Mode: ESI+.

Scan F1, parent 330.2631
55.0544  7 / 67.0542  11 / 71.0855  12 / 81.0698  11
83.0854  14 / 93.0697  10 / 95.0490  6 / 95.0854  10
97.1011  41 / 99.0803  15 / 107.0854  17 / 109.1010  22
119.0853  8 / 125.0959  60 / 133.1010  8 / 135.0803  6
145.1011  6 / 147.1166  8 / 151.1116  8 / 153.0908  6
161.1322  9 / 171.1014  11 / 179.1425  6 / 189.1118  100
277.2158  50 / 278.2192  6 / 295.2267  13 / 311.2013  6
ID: The ion is C18H36NO4+. Likely class: Fatty Acyls. Estimated probability 1.00. Elutes at 5.6 min.

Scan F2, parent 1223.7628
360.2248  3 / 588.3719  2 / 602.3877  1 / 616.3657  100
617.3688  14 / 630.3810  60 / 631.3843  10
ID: Not annotated. Elutes at 5.8 min.

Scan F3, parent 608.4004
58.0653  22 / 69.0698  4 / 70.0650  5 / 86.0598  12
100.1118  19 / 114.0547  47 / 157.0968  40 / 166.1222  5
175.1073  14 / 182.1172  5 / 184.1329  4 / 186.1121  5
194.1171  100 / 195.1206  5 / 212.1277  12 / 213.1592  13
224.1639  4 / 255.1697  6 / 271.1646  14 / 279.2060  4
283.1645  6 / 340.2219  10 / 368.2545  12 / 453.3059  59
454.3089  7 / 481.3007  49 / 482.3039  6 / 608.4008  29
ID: The ion is C31H54N5O7+. Likely class: Peptidomimetics. Estimated probability 1.00. Elutes at 5.7 min.

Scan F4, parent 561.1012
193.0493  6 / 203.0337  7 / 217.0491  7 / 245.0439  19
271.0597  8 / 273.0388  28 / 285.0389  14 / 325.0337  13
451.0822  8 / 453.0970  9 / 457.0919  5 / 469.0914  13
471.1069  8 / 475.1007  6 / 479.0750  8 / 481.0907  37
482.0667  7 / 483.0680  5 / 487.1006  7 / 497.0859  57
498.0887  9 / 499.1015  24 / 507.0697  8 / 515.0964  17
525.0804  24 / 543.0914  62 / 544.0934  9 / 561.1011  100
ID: Likely formula C29H20O12 ([M+H]+, ion C29H21O12+). Estimated probability 0.98. Elutes at 5.6 min.
Structure candidates for C29H20O12 [M+H]+, most likely first: Alternarlactone B, COc1cc(O)c2c(c1)C1=CC(=O)C3(O)Oc4c(O)cc5oc(=O)c6c(O)cc(OC)cc6c5c4C3C1(C)OC2=O 0.13 | Verrulactone E, COc1cc(O)c2c(c1)C1=CC(=O)C3(O)c4c(OC)cc(O)c5c(=O)oc6cc(O)c(O)c(c6c45)C3C1(C)OC2=O 0.10 | none of these 0.77

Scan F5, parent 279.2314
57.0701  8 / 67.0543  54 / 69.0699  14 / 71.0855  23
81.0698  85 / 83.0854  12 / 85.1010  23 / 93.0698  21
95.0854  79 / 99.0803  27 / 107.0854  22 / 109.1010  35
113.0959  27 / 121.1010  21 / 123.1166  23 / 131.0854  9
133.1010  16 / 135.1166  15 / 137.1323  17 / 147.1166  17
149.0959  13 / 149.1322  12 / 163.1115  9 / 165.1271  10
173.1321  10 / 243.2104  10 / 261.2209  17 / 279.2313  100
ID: The ion is C18H31O2+. Likely class: Fatty Acyls. Estimated probability 1.00. Elutes at 5.7 min.

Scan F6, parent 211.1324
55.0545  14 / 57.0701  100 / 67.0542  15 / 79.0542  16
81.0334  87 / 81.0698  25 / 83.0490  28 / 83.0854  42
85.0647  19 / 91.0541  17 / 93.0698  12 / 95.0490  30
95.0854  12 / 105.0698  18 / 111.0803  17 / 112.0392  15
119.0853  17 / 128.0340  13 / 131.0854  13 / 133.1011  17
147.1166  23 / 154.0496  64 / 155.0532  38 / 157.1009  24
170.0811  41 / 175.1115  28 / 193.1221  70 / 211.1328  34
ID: The ion is C12H19O3+. Estimated probability 1.00. Elutes at 5.6 min.

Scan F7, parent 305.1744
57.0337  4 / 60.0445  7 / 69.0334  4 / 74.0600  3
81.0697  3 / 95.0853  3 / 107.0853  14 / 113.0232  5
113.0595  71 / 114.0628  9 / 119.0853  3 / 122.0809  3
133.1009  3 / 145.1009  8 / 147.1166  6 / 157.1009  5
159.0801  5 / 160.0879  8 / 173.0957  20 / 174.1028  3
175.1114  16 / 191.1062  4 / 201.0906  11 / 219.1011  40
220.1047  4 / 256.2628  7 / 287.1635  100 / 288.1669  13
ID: The ion is C18H25O4+. Estimated probability 0.99. Elutes at 5.6 min.

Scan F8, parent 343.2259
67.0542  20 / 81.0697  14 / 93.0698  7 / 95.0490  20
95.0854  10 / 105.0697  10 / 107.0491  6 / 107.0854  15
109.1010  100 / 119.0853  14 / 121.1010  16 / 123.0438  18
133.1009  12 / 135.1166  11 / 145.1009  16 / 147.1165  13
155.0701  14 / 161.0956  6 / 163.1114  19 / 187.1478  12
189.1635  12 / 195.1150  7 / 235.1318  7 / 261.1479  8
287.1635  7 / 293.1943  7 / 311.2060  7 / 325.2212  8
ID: The ion is C22H31O3+. Estimated probability 1.00. Elutes at 5.6 min.

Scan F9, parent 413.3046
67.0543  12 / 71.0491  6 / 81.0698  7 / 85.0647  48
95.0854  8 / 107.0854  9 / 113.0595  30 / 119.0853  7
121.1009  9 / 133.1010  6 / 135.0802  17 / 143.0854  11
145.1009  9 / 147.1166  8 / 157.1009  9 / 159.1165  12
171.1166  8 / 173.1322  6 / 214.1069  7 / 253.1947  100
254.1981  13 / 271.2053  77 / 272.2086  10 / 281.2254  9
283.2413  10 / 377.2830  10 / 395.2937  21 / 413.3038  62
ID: The ion is C27H41O3+. Likely class: Steroids and steroid derivatives. Estimated probability 0.99. Elutes at 5.7 min.

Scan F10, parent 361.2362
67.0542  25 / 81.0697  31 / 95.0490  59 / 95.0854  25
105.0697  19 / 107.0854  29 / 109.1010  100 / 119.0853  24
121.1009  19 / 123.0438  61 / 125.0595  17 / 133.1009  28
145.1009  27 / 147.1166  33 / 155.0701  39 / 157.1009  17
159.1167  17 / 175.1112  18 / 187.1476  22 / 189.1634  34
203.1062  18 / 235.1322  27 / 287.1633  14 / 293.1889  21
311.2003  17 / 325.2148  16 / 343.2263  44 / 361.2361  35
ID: The ion is C22H33O4+. Likely class: Prenol lipids. Estimated probability 1.00. Elutes at 5.6 min.

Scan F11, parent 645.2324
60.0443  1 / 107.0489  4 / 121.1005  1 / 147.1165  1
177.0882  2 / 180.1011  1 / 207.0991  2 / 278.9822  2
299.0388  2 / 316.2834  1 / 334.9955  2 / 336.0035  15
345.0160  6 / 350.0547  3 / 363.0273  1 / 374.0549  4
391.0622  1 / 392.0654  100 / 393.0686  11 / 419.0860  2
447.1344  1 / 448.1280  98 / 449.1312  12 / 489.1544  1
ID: Not annotated. Elutes at 5.7 min.

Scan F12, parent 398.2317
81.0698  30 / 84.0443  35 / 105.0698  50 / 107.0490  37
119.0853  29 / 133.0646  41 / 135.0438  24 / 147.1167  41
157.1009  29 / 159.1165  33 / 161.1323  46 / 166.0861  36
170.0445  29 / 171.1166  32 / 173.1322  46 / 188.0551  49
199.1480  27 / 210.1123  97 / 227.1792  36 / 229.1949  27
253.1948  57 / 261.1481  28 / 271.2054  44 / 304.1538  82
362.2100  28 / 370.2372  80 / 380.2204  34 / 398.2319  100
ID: Likely formula C24H31NO4 ([M+H]+, ion C24H32NO4+). Estimated probability 0.92. Elutes at 5.7 min.
Structure candidates for C24H31NO4 [M+H]+, most likely first: Altercrasin E, CC=CC1C=C2C=CC3CC(C)CCC3C2(C)C(=O)C12C(=O)NC(C(C)O)C2=O 0.10 | CC=CC=CC1C=CC2CC(C)C=CC2C1(C)C(O)=C1C(=O)NC(C(C)O)C1=O (in silico) 0.10 | none of these 0.80

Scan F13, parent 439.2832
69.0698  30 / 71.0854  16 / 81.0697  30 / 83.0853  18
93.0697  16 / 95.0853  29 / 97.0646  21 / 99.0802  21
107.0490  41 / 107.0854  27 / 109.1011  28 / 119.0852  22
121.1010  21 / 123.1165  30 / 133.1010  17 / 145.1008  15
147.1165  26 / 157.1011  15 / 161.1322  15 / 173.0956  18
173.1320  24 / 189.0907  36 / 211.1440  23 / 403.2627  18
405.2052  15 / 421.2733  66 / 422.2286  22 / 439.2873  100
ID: No confident match or formula. Elutes at 5.6 min.

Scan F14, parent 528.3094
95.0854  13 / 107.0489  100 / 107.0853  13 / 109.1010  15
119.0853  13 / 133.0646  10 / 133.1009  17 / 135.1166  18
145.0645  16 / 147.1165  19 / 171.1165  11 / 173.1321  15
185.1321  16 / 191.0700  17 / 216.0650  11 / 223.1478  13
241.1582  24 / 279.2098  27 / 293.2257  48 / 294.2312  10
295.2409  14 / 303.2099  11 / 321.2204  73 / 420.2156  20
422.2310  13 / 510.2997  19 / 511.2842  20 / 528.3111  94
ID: The ion is C34H42NO4+. Estimated probability 0.98. Elutes at 5.5 min.

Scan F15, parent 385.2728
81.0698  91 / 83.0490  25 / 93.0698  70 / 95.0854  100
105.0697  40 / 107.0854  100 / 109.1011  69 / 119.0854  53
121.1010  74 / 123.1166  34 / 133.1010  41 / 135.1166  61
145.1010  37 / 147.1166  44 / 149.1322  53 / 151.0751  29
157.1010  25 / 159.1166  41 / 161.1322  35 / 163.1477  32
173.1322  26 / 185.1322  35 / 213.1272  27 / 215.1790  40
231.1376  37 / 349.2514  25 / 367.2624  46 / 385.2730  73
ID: The ion is C25H37O3+. Estimated probability 1.00. Elutes at 5.6 min.

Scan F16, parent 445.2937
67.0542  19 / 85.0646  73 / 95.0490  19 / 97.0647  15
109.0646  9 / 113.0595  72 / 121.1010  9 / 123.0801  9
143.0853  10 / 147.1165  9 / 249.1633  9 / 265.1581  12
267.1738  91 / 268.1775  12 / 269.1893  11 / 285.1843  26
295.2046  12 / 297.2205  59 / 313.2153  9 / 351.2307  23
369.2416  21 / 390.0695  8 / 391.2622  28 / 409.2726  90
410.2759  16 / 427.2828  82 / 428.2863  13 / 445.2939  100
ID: The ion is C27H41O5+. Estimated probability 1.00. Elutes at 5.6 min.

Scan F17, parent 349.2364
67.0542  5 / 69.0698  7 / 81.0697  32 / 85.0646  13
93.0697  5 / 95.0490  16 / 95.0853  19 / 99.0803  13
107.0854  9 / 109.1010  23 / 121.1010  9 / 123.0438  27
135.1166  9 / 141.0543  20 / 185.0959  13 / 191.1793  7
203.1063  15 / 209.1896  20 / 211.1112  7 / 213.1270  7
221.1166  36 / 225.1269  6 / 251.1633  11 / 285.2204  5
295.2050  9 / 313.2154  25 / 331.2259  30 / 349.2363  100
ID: The ion is C21H33O4+. Likely class: Prenol lipids. Estimated probability 1.00. Elutes at 5.5 min.

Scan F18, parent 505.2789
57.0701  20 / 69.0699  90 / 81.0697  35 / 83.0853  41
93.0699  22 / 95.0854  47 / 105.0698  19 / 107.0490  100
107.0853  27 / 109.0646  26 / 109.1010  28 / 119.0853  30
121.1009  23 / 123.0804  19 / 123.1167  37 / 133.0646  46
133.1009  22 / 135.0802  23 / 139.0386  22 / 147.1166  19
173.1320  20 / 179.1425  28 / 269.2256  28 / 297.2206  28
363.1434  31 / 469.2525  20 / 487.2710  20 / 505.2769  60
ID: Best formula C28H40O8 as [M+H]+; not identified further. Elutes at 5.7 min.

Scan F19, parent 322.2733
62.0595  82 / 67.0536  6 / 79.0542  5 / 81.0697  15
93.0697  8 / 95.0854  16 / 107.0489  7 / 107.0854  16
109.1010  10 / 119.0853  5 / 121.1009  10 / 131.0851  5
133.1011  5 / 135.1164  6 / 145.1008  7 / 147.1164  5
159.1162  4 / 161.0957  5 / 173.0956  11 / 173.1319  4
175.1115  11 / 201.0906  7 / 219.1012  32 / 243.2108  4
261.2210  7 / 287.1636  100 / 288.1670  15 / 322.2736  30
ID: Fragments are those of a N-acylethanolamine. Mass fits NAE 18:3, C20H35NO2, as [M+H]+. Elutes at 5.6 min.

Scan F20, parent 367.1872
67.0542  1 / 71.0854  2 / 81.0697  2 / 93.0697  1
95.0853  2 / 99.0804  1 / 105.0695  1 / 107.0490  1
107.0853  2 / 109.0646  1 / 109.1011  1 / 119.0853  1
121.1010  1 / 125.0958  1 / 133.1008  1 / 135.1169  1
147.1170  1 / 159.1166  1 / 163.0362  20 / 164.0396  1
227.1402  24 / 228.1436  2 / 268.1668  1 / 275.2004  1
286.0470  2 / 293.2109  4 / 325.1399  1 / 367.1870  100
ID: Likely formula C21H28O4 ([M+Na]+, ion C21H28NaO4+). Estimated probability 0.95. Elutes at 5.7 min.

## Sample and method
Organism: Alternaria
Mass spectrometer: Q Exactive
Run details: method: C18 reverse phase, positive ESI, Q Exactive; material: fungal culture extract; extract: ethyl acetate; time: 3 weeks
Title: Chemical and Genetic Fungal Diversity
